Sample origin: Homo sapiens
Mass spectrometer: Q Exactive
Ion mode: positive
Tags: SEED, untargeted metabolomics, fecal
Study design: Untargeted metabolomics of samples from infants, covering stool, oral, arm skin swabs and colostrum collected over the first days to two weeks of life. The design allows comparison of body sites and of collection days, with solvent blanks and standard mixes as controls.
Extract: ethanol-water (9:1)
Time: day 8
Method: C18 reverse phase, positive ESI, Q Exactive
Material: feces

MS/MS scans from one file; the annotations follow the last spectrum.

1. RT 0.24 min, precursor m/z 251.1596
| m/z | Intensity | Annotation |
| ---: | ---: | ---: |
| 70.065 | 68 | C4H8N+ |
| 72.081 | 1000 | C4H10N+ |
| 73.084 | 40 |  |
| 84.081 | 42 | C5H10N+ |
| 89.107 | 54 | C4H13N2+ |
| 90.055 | 27 |  |
| 97.028 | 29 |  |
| 102.055 | 28 |  |
| 104.107 | 46 | C5H14NO+ |
| 154.086 | 25 |  |
| 162.076 | 29 |  |
| 184.094 | 21 |  |
| 188.091 | 26 |  |
| 198.112 | 328 | C10H16NO3+ (2 H2O + NH3 lost) |
| 199.116 | 43 |  |
| 215.139 | 210 | C10H19N2O3+ (2 H2O lost) |
| 216.089 | 79 |  |
| 216.123 | 344 | C10H18NO4+ (H2O + NH3 lost) |
| 217.126 | 39 |  |
| 233.150 | 164 | C10H21N2O4+ (H2O lost) |
| 234.098 | 84 |  |
| 234.134 | 87 | C10H20NO5+ (NH3 lost) |
| 251.160 | 633 | C10H23N2O5+ precursor |
2. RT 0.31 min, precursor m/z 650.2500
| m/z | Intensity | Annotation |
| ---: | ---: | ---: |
| 57.034 | 139 | C3H5O+ |
| 60.045 | 125 | C2H6NO+ |
| 61.029 | 190 | C2H5O2+ |
| 73.029 | 160 | C3H5O2+ |
| 75.044 | 677 | C3H7O2+ |
| 85.029 | 858 | C4H5O2+ |
| 91.039 | 389 | C3H7O3+ |
| 96.044 | 200 | C5H6NO+ |
| 97.029 | 413 | C5H5O2+ |
| 121.028 | 236 | C7H5O2+ |
| 126.055 | 200 | C6H8NO2+ |
| 127.039 | 448 | C6H7O3+ |
| 138.055 | 123 | C7H8NO2+ |
| 144.066 | 497 | C6H10NO3+ |
| 145.050 | 657 | C6H9O4+ |
| 156.066 | 120 | C7H10NO3+ |
| 162.076 | 817 | C6H12NO4+ |
| 163.060 | 518 | C6H11O5+ |
| 167.034 | 262 | C8H7O4+ |
| 179.034 | 113 | C9H7O4+ |
| 180.087 | 215 | C6H14NO5+ |
| 186.076 | 114 | C8H12NO4+ |
| 197.044 | 147 | C9H9O5+ |
| 204.087 | 214 | C8H14NO5+ |
| 222.098 | 146 | C8H16NO6+ |
| 240.087 | 378 | C11H14NO5+ |
| 270.097 | 116 | C12H16NO6+ |
| 274.092 | 1000 | C11H16NO7+ |
| 288.107 | 398 | C12H18NO7+ |
| 292.102 | 375 | C11H18NO8+ |
| 306.118 | 814 | C12H20NO8+ |
| 307.121 | 119 |  |
| 324.129 | 229 | C12H22NO9+ |
| 342.139 | 134 | C12H24NO10+ |
| 468.173 | 240 | C18H30NO13+ |
| 486.181 | 131 | C18H32NO14+ |
3. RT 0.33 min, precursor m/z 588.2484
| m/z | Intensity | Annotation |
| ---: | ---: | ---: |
| 57.034 | 36 |  |
| 61.029 | 40 | C2H5O2+ |
| 72.081 | 121 | C4H10N+ |
| 73.029 | 36 |  |
| 75.044 | 195 | C3H7O2+ |
| 81.034 | 23 |  |
| 84.081 | 24 |  |
| 85.029 | 87 | C4H5O2+ |
| 91.039 | 58 | C3H7O3+ |
| 97.029 | 77 | C5H5O2+ |
| 118.086 | 158 | C5H12NO2+ |
| 127.039 | 42 | C6H7O3+ |
| 130.086 | 79 | C6H12NO2+ |
| 145.050 | 36 |  |
| 150.091 | 97 | C9H12NO+ |
| 196.097 | 459 | C10H14NO3+ |
| 197.100 | 51 |  |
| 198.112 | 70 | C10H16NO3+ |
| 216.123 | 299 | C10H18NO4+ |
| 217.127 | 31 |  |
| 226.107 | 49 | C11H16NO4+ |
| 234.134 | 79 | C10H20NO5+ |
| 244.118 | 521 | C11H18NO5+ |
| 245.121 | 62 |  |
| 262.128 | 1000 | C11H20NO6+ |
| 263.132 | 118 |  |
| 378.177 | 30 |  |
| 423.169 | 26 |  |
| 424.181 | 399 | C17H30NO11+ |
| 425.185 | 81 |  |
| 570.239 | 32 |  |
4. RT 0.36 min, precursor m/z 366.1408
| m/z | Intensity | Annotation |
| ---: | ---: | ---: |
| 61.029 | 32 |  |
| 75.044 | 28 |  |
| 84.045 | 56 | C4H6NO+ |
| 85.029 | 55 | C4H5O2+ |
| 91.039 | 42 | C3H7O3+ |
| 96.045 | 32 |  |
| 97.028 | 36 |  |
| 98.060 | 39 |  |
| 126.055 | 288 | C6H8NO2+ |
| 127.039 | 29 |  |
| 127.058 | 22 |  |
| 138.055 | 1000 | C7H8NO2+ |
| 139.059 | 66 |  |
| 144.066 | 121 | C6H10NO3+ |
| 168.066 | 336 | C8H10NO3+ |
| 169.069 | 27 |  |
| 185.042 | 43 |  |
| 186.076 | 206 | C8H12NO4+ |
| 203.053 | 108 |  |
| 204.087 | 343 | C8H14NO5+ |
| 205.090 | 28 |  |
| 249.028 | 28 |  |
| 366.144 | 76 |  |
5. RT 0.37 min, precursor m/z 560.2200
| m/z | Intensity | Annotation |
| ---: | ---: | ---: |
| 57.034 | 30 |  |
| 61.029 | 23 |  |
| 72.081 | 29 |  |
| 73.029 | 27 |  |
| 74.060 | 25 |  |
| 75.044 | 233 | C3H7O2+ |
| 83.050 | 20 |  |
| 85.029 | 70 | C4H5O2+ |
| 90.055 | 143 | C3H8NO2+ |
| 91.039 | 34 |  |
| 97.028 | 80 | C5H5O2+ |
| 102.055 | 120 | C4H8NO2+ |
| 111.045 | 22 |  |
| 127.039 | 61 | C6H7O3+ |
| 129.055 | 27 |  |
| 145.050 | 45 | C6H9O4+ |
| 168.066 | 157 | C8H10NO3+ |
| 170.082 | 25 |  |
| 188.092 | 106 | C8H14NO4+ |
| 198.076 | 50 | C9H12NO4+ |
| 206.103 | 40 | C8H16NO5+ |
| 216.087 | 393 | C9H14NO5+ |
| 217.090 | 31 |  |
| 234.097 | 1000 | C9H16NO6+ |
| 235.100 | 91 |  |
| 396.150 | 224 | C15H26NO11+ |
| 397.154 | 43 |  |
| 542.206 | 24 |  |
6. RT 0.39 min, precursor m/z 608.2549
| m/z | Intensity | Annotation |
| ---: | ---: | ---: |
| 57.034 | 41 | C3H5O+ |
| 61.029 | 52 | C2H5O2+ |
| 73.029 | 44 | C3H5O2+ |
| 75.044 | 175 | C3H7O2+ |
| 85.029 | 69 | C4H5O2+ |
| 91.039 | 54 | C3H7O3+ |
| 96.044 | 56 | C5H6NO+ |
| 97.029 | 35 |  |
| 121.065 | 485 | C8H9O+ |
| 122.068 | 32 |  |
| 127.039 | 20 |  |
| 138.091 | 21 |  |
| 140.071 | 23 |  |
| 144.066 | 33 |  |
| 150.091 | 75 | C9H12NO+ |
| 162.076 | 49 | C6H12NO4+ |
| 216.102 | 224 | C13H14NO2+ |
| 217.105 | 29 |  |
| 264.123 | 153 | C14H18NO4+ |
| 265.126 | 22 |  |
| 266.139 | 20 |  |
| 282.133 | 1000 | C14H20NO5+ |
| 283.137 | 144 |  |
| 426.176 | 20 |  |
| 444.187 | 432 | C20H30NO10+ |
| 445.190 | 99 |  |
| 462.197 | 24 |  |
| 590.245 | 90 | C26H40NO14+ (H2O lost) |
| 591.251 | 20 |  |
| 608.254 | 27 | C26H42NO15+ precursor |
7. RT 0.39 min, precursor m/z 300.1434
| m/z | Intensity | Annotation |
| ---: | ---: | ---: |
| 89.060 | 28 |  |
| 93.070 | 20 |  |
| 121.065 | 898 | C8H9O+ |
| 122.068 | 81 |  |
| 144.065 | 49 | C6H10NO3+ |
| 150.091 | 84 | C9H12NO+ |
| 162.076 | 97 | C6H12NO4+ |
| 264.123 | 71 | C14H18NO4+ (2 H2O lost) |
| 282.133 | 1000 | C14H20NO5+ (H2O lost) |
| 283.137 | 178 |  |
| 300.143 | 103 | C14H22NO6+ precursor |
8. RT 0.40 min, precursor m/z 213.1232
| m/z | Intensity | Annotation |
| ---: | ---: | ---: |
| 70.065 | 1000 | C4H8N+ |
| 71.069 | 43 |  |
| 87.044 | 84 | C4H7O2+ |
| 95.060 | 41 | C5H7N2+ |
| 97.076 | 22 |  |
| 109.076 | 37 |  |
| 112.087 | 154 |  |
| 113.964 | 50 |  |
| 116.071 | 223 | C5H10NO2+ (C5H7NO lost) |
| 123.055 | 276 | C6H7N2O+ (C4H10O2 lost) |
| 125.071 | 437 | C6H9N2O+ (C4H8O2 lost) |
| 126.055 | 108 | C6H8NO2+ (C4H9NO lost) |
| 126.074 | 32 |  |
| 131.975 | 20 |  |
| 139.086 | 30 |  |
| 149.071 | 35 |  |
| 153.102 | 24 |  |
| 167.082 | 86 | C8H11N2O2+ (C2H6O lost) |
| 169.098 | 35 |  |
| 177.102 | 72 | C10H13N2O+ (2 H2O lost) |
| 194.081 | 29 |  |
| 195.077 | 24 |  |
| 195.113 | 497 | C10H15N2O2+ (H2O lost) |
| 196.097 | 21 |  |
| 196.116 | 54 |  |
| 196.133 | 26 |  |
| 213.123 | 945 | C10H17N2O3+ precursor |
9. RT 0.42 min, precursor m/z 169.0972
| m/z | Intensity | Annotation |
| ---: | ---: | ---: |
| 69.045 | 45 | C3H5N2+ |
| 70.065 | 76 | C4H8N+ (C4H5NO2 lost) |
| 72.081 | 16 |  |
| 81.070 | 16 |  |
| 82.065 | 20 |  |
| 83.049 | 142 | C5H7O+ (C3H6N2O lost) |
| 84.045 | 22 |  |
| 89.060 | 288 |  |
| 93.070 | 19 |  |
| 94.065 | 36 | C6H8N+ (C2H5NO2 lost) |
| 95.049 | 28 | C6H7O+ (C2H6N2O lost) |
| 97.076 | 16 |  |
| 109.028 | 29 | C6H5O2+ (C2H8N2 lost) |
| 109.076 | 289 | C6H9N2+ (C2H4O2 lost) |
| 110.079 | 21 |  |
| 111.080 | 33 |  |
| 113.964 | 16 |  |
| 122.096 | 16 |  |
| 123.080 | 33 |  |
| 123.091 | 63 | C7H11N2+ (CH2O2 lost) |
| 124.039 | 16 |  |
| 124.076 | 35 | C7H10NO+ (CH3NO lost) |
| 126.055 | 29 | C6H8NO2+ (C2H5N lost) |
| 127.075 | 193 | C7H11O2+ (CH2N2 lost) |
| 133.086 | 26 |  |
| 141.055 | 53 |  |
| 144.997 | 27 |  |
| 146.974 | 28 |  |
| 150.091 | 37 |  |
| 151.086 | 683 | C8H11N2O+ (H2O lost) |
| 151.097 | 106 |  |
| 152.071 | 32 | C8H10NO2+ (NH3 lost) |
| 152.090 | 61 |  |
| 152.108 | 26 |  |
| 153.091 | 92 |  |
| 169.097 | 1000 | C8H13N2O2+ precursor |
10. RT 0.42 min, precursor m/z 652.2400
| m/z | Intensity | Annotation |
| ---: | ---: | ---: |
| 57.034 | 46 | C3H5O+ |
| 61.029 | 46 | C2H5O2+ |
| 73.029 | 84 | C3H5O2+ |
| 75.044 | 313 | C3H7O2+ |
| 85.029 | 193 | C4H5O2+ |
| 91.039 | 100 | C3H7O3+ |
| 91.858 | 26 |  |
| 97.028 | 119 | C5H5O2+ |
| 111.043 | 40 |  |
| 127.039 | 105 | C6H7O3+ |
| 136.076 | 156 | C8H10NO+ |
| 138.056 | 34 |  |
| 144.066 | 51 | C6H10NO3+ |
| 145.049 | 101 | C6H9O4+ |
| 148.076 | 110 | C9H10NO+ |
| 163.060 | 51 | C6H11O5+ |
| 163.122 | 26 |  |
| 165.055 | 142 | C9H9O3+ |
| 166.087 | 29 |  |
| 181.134 | 29 |  |
| 182.081 | 167 | C9H12NO3+ |
| 184.060 | 91 | C8H10NO4+ |
| 194.082 | 102 | C10H12NO3+ |
| 214.086 | 34 |  |
| 244.096 | 35 |  |
| 260.091 | 230 | C14H14NO4+ |
| 280.117 | 198 | C14H18NO5+ |
| 292.117 | 26 |  |
| 308.112 | 390 | C15H18NO6+ |
| 309.116 | 46 |  |
| 310.128 | 102 | C15H20NO6+ |
| 326.123 | 1000 | C15H20NO7+ |
| 327.126 | 121 |  |
| 488.178 | 222 | C21H30NO12+ |
| 489.176 | 34 |  |
| 576.781 | 29 |  |
11. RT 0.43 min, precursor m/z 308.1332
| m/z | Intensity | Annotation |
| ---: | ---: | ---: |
| 71.013 | 30 |  |
| 81.034 | 57 |  |
| 85.029 | 44 | C4H5O2+ |
| 86.097 | 411 | C5H12N+ |
| 87.044 | 30 |  |
| 88.039 | 53 |  |
| 97.028 | 135 | C5H5O2+ |
| 98.096 | 45 | C6H12N+ |
| 99.044 | 28 |  |
| 122.071 | 31 |  |
| 128.107 | 126 | C7H14NO+ |
| 132.102 | 81 | C6H14NO2+ |
| 143.034 | 28 |  |
| 152.034 | 31 |  |
| 158.045 | 56 |  |
| 164.082 | 63 |  |
| 164.107 | 54 | C10H14NO+ |
| 170.045 | 44 |  |
| 174.112 | 40 |  |
| 182.117 | 27 |  |
| 188.055 | 31 |  |
| 198.040 | 30 |  |
| 210.112 | 41 | C11H16NO3+ (CH6O5 lost) |
| 216.051 | 58 |  |
| 226.107 | 324 | C11H16NO4+ (CH6O4 lost) |
| 227.111 | 50 |  |
| 234.061 | 49 |  |
| 244.118 | 1000 | C11H18NO5+ (CH2O2 + H2O lost) |
| 245.121 | 132 |  |
| 262.128 | 550 | C11H20NO6+ (CH2O2 lost) |
| 263.131 | 83 |  |
| 272.112 | 872 | C12H18NO6+ (2 H2O lost) |
| 273.116 | 119 |  |
| 290.123 | 906 | C12H20NO7+ (H2O lost) |
| 291.126 | 123 |  |
| 308.133 | 347 | C12H22NO8+ precursor |
12. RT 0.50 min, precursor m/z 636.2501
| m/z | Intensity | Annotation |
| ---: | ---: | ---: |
| 57.034 | 46 | C3H5O+ |
| 61.029 | 47 | C2H5O2+ |
| 69.034 | 24 |  |
| 73.029 | 35 |  |
| 75.044 | 188 | C3H7O2+ |
| 81.034 | 22 |  |
| 85.029 | 92 | C4H5O2+ |
| 91.039 | 67 | C3H7O3+ |
| 91.054 | 21 |  |
| 97.028 | 117 | C5H5O2+ |
| 120.081 | 246 | C8H10N+ |
| 127.039 | 58 | C6H7O3+ |
| 132.081 | 118 | C9H10N+ |
| 143.058 | 38 |  |
| 145.049 | 33 |  |
| 166.086 | 277 | C9H12NO2+ |
| 167.090 | 22 |  |
| 171.080 | 37 |  |
| 178.086 | 106 | C10H12NO2+ |
| 198.091 | 130 | C13H12NO+ |
| 244.097 | 594 | C14H14NO3+ |
| 245.100 | 72 |  |
| 246.112 | 62 | C14H16NO3+ |
| 264.123 | 260 | C14H18NO4+ |
| 265.126 | 37 |  |
| 274.107 | 29 |  |
| 282.133 | 35 |  |
| 292.117 | 629 | C15H18NO5+ |
| 293.121 | 99 |  |
| 310.128 | 1000 | C15H20NO6+ |
| 311.131 | 160 |  |
| 456.187 | 21 |  |
| 472.181 | 388 | C21H30NO11+ |
| 473.185 | 93 |  |
13. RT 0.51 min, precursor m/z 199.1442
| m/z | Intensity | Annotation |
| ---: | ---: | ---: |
| 57.034 | 22 |  |
| 70.065 | 23 |  |
| 74.097 | 37 |  |
| 84.045 | 25 |  |
| 84.081 | 22 |  |
| 85.065 | 51 | C5H9O+ |
| 109.076 | 384 | C6H9N2+ (C4H10O2 lost) |
| 110.085 | 31 |  |
| 111.055 | 45 | C5H7N2O+ (C5H12O lost) |
| 111.092 | 41 | C6H11N2+ (C4H8O2 lost) |
| 114.066 | 34 |  |
| 123.092 | 22 |  |
| 125.023 | 123 |  |
| 125.071 | 21 |  |
| 126.091 | 29 |  |
| 128.951 | 48 |  |
| 130.050 | 75 |  |
| 137.107 | 30 |  |
| 144.102 | 22 |  |
| 146.961 | 25 |  |
| 151.123 | 33 |  |
| 152.082 | 38 |  |
| 153.102 | 50 | C8H13N2O+ (C2H6O lost) |
| 154.049 | 23 |  |
| 154.086 | 23 |  |
| 163.123 | 143 | C10H15N2+ (2 H2O lost) |
| 171.088 | 23 |  |
| 172.097 | 29 |  |
| 181.084 | 22 |  |
| 181.098 | 39 |  |
| 181.134 | 1000 | C10H17N2O+ (H2O lost) |
| 182.044 | 25 |  |
| 182.081 | 26 |  |
| 182.118 | 26 |  |
| 182.137 | 119 |  |
| 199.144 | 823 | C10H19N2O2+ precursor |
14. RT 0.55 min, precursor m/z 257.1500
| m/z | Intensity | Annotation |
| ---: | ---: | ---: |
| 70.065 | 198 | C4H8N+ |
| 72.081 | 42 | C4H10N+ |
| 83.061 | 44 | C4H7N2+ |
| 86.060 | 50 | C4H8NO+ |
| 89.060 | 221 | C4H9O2+ |
| 95.049 | 44 | C6H7O+ |
| 95.060 | 45 | C5H7N2+ |
| 96.081 | 44 | C6H10N+ |
| 99.044 | 56 | C5H7O2+ |
| 100.076 | 77 | C5H10NO+ |
| 109.076 | 40 | C6H9N2+ |
| 112.087 | 93 |  |
| 114.066 | 45 |  |
| 121.065 | 68 | C8H9O+ |
| 123.055 | 72 | C6H7N2O+ |
| 124.076 | 325 | C7H10NO+ |
| 125.071 | 48 | C6H9N2O+ |
| 125.107 | 161 | C7H13N2+ |
| 133.086 | 159 | C6H13O3+ |
| 139.086 | 73 | C7H11N2O+ |
| 140.068 | 206 |  |
| 141.066 | 46 | C6H9N2O2+ |
| 165.103 | 108 | C9H13N2O+ (C3H8O3 lost) |
| 166.086 | 28 | C9H12NO2+ (C3H9NO2 lost) |
| 181.097 | 45 | C9H13N2O2+ (C3H8O2 lost) |
| 185.103 | 153 |  |
| 193.098 | 105 | C10H13N2O2+ (C2H8O2 lost) |
| 203.118 | 42 | C12H15N2O+ (3 H2O lost) |
| 210.088 | 56 | C11H14O4+• |
| 211.107 | 80 | C10H15N2O3+ (C2H6O lost) |
| 213.098 | 79 |  |
| 221.130 | 135 | C12H17N2O2+ (2 H2O lost) |
| 238.145 | 49 |  |
| 239.138 | 350 | C12H19N2O3+ (H2O lost) |
| 240.160 | 49 |  |
| 257.150 | 1000 | C12H21N2O4+ precursor |
15. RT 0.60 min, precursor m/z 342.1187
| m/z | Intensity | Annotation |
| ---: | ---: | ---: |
| 70.066 | 63 | C4H8N+ |
| 71.013 | 52 | C3H3O2+ |
| 73.029 | 50 | C3H5O2+ |
| 85.028 | 85 | C4H5O2+ |
| 87.044 | 200 | C4H7O2+ |
| 91.054 | 105 | C7H7+ |
| 97.028 | 153 | C5H5O2+ |
| 105.034 | 525 | C7H5O+ |
| 120.081 | 510 | C8H10N+ |
| 130.065 | 226 | C9H8N+ |
| 131.049 | 62 | C9H7O+ |
| 131.069 | 59 |  |
| 132.081 | 137 | C9H10N+ |
| 140.068 | 69 |  |
| 144.081 | 194 | C10H10N+ |
| 156.081 | 147 | C11H10N+ |
| 158.045 | 30 |  |
| 162.091 | 125 | C10H12NO+ |
| 163.075 | 819 | C10H11O2+ |
| 166.086 | 108 | C9H12NO2+ |
| 181.049 | 57 | C9H9O4+ |
| 198.091 | 104 | C13H12NO+ |
| 214.084 | 42 |  |
| 216.102 | 31 |  |
| 244.097 | 31 |  |
| 260.092 | 170 | C14H14NO4+ (CH6O4 lost) |
| 278.102 | 772 | C14H16NO5+ (CH2O2 + H2O lost) |
| 279.105 | 128 |  |
| 296.112 | 324 | C14H18NO6+ (CH2O2 lost) |
| 297.114 | 49 |  |
| 306.097 | 975 | C15H16NO6+ (2 H2O lost) |
| 307.100 | 144 |  |
| 324.107 | 1000 | C15H18NO7+ (H2O lost) |
| 325.111 | 197 |  |
| 325.174 | 66 |  |
| 342.118 | 227 | C15H20NO8+ precursor |
16. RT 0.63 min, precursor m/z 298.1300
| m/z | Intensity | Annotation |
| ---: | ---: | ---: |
| 70.066 | 91 | C4H8N+ |
| 85.029 | 138 | C4H5O2+ |
| 87.044 | 482 | C4H7O2+ |
| 89.060 | 48 | C4H9O2+ |
| 91.054 | 103 | C7H7+ |
| 115.039 | 51 | C5H7O3+ |
| 120.081 | 392 | C8H10N+ |
| 121.065 | 76 | C8H9O+ |
| 121.084 | 51 |  |
| 123.044 | 46 | C7H7O2+ |
| 124.076 | 59 | C7H10NO+ |
| 130.066 | 98 | C9H8N+ |
| 131.058 | 174 |  |
| 132.081 | 208 | C9H10N+ |
| 144.081 | 85 | C10H10N+ |
| 156.081 | 91 | C11H10N+ |
| 156.102 | 54 | C8H14NO2+ |
| 166.087 | 124 | C9H12NO2+ |
| 175.097 | 75 | C8H15O4+ |
| 178.087 | 74 | C10H12NO2+ |
| 198.092 | 107 | C13H12NO+ |
| 216.103 | 146 | C13H14NO2+ (CH6O4 lost) |
| 234.113 | 898 | C13H16NO3+ (CH2O2 + H2O lost) |
| 235.116 | 153 |  |
| 244.096 | 46 | C14H14NO3+ (3 H2O lost) |
| 252.122 | 162 | C13H18NO4+ (CH2O2 lost) |
| 262.108 | 593 | C14H16NO4+ (2 H2O lost) |
| 263.112 | 89 |  |
| 263.176 | 82 |  |
| 279.170 | 56 |  |
| 280.118 | 1000 | C14H18NO5+ (H2O lost) |
| 280.152 | 60 |  |
| 281.120 | 162 |  |
| 281.151 | 71 |  |
| 281.183 | 161 |  |
| 298.131 | 103 | C14H20NO6+ precursor |
17. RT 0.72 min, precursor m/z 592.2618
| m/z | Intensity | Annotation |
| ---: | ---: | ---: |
| 75.044 | 234 | C3H7O2+ |
| 93.077 | 61 |  |
| 112.085 | 56 |  |
| 134.097 | 91 | C9H12N+ |
| 139.039 | 92 | C7H7O3+ |
| 140.068 | 70 |  |
| 200.107 | 110 | C13H14NO+ |
| 248.129 | 84 | C14H18NO3+ |
| 266.139 | 1000 | C14H20NO4+ |
| 310.838 | 62 |  |
| 387.720 | 69 |  |
| 428.192 | 493 | C20H30NO9+ |
| 519.497 | 78 |  |
| 559.840 | 65 |  |
18. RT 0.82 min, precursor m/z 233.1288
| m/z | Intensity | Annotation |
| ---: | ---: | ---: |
| 85.029 | 43 | C4H5O2+ |
| 93.070 | 21 |  |
| 95.060 | 84 | C5H7N2+ |
| 113.071 | 79 | C5H9N2O+ |
| 121.065 | 1000 | C8H9O+ |
| 122.068 | 90 |  |
| 181.086 | 22 |  |
| 199.097 | 31 |  |
| 215.118 | 738 | C13H15N2O+ (H2O lost) |
| 216.122 | 119 |  |
| 233.129 | 486 | C13H17N2O2+ precursor |

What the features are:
1 (251.1596): C10H23N2O5+; most likely C10H22N2O5 as [M+H]+. No structure assigned. Likely class: Organooxygen compounds.
Candidates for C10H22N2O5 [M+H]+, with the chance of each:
- NCCCCNCC(=O)C(O)C(O)C(O)CO (in silico) 0.05
- NCCCCNC1C(O)OC(CO)C(O)C1O (in silico) 0.04
- NCCCCNCC1(O)OC(CO)C(O)C1O (in silico) 0.04
- NCCCCNC(C=O)C(O)C(O)C(O)CO (in silico) 0.03
- other 0.84
2 (650.2500): C24H44NO19+; most likely C24H43NO19 as [M+H]+. No structure assigned.
3 (588.2484): C23H42NO16+; most likely C23H41NO16 as [M+H]+. No structure assigned.
4 (366.1408): Ion formula C14H24NO10+; adduct and structure open. Likely class: Organooxygen compounds. Confidence 1.00.
5 (560.2200): C21H38NO16+; most likely C21H37NO16 as [M+H]+. No structure assigned. Likely class: Organooxygen compounds. Confidence 0.95.
6 (608.2549): C26H42NO15+; most likely C26H41NO15 as [M+H]+. No structure assigned. Likely class: Organooxygen compounds.
7 (300.1434): C14H22NO6+; most likely C14H21NO6 as [M+H]+. No structure assigned.
Candidates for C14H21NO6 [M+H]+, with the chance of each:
- Oc1ccc(CCNCC2(O)OCC(O)C(O)C2O)cc1 (in silico) 0.06
- OCC1OC(O)(CNCCc2ccc(O)cc2)C(O)C1O (in silico) 0.05
- other 0.89
8 (213.1232): C10H17N2O3+; most likely C10H16N2O3 as [M+H]+. No structure assigned. Likely class: Carboxylic acids and derivatives.
Candidates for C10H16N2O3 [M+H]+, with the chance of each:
- Pro-Pro, O=C(O)C1CCCN1C(=O)C1CCCN1 0.49
- other 0.51
9 (169.0972): Ion formula C8H13N2O2+; adduct and structure open. Confidence 0.99.
10 (652.2400): C27H42NO17+; most likely C27H41NO17 as [M+H]+. No structure assigned.
11 (308.1332): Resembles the [M+H]+ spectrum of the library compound (CC(C)(C)C(N)C(=O)OCC(=O)C(O)C(O)C(O)CO, m/z 294.1547); the precursor differs by +O -H2. So [M+H]+ of C12H21NO8. The scaffold is a hypothesis.
12 (636.2501): C27H42NO16+; most likely C27H41NO16 as [M+H]+. No structure assigned. Likely class: Organooxygen compounds.
13 (199.1442): Ion formula C10H19N2O2+; adduct and structure open. Confidence 0.98.
14 (257.1500): Ion formula probably C12H21N2O4+.
15 (342.1187): C15H20NO8+; most likely C15H19NO8 as [M+H]+. No structure assigned. Likely class: Carboxylic acids and derivatives. Confidence 0.97.
Candidates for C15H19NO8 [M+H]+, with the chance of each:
- O=C(O)C(Cc1ccccc1)NC(=O)C1OC(O)C(O)C(O)C1O (in silico) 0.15
- O=C(O)C(Cc1ccccc1)NCC(=O)C(O)C(O)C(O)C(=O)O 0.05
- other 0.80
16 (298.1300): C14H20NO6+; most likely C14H19NO6 as [M+H]+. No structure assigned. Likely class: Carboxylic acids and derivatives.
Candidates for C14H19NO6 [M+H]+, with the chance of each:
- O=C(O)C(Cc1ccccc1)NCC1(O)OCC(O)C1O 0.24
- O=C(O)C(Cc1ccccc1)NCC(=O)C(O)C(O)CO 0.19
- other 0.57
17 (592.2618): C26H42NO14+; most likely C26H41NO14 as [M+H]+. No structure assigned. Likely class: Organooxygen compounds.
18 (233.1288): C13H17N2O2+; most likely C13H16N2O2 as [M+H]+. No structure assigned. Likely class: Phenols.
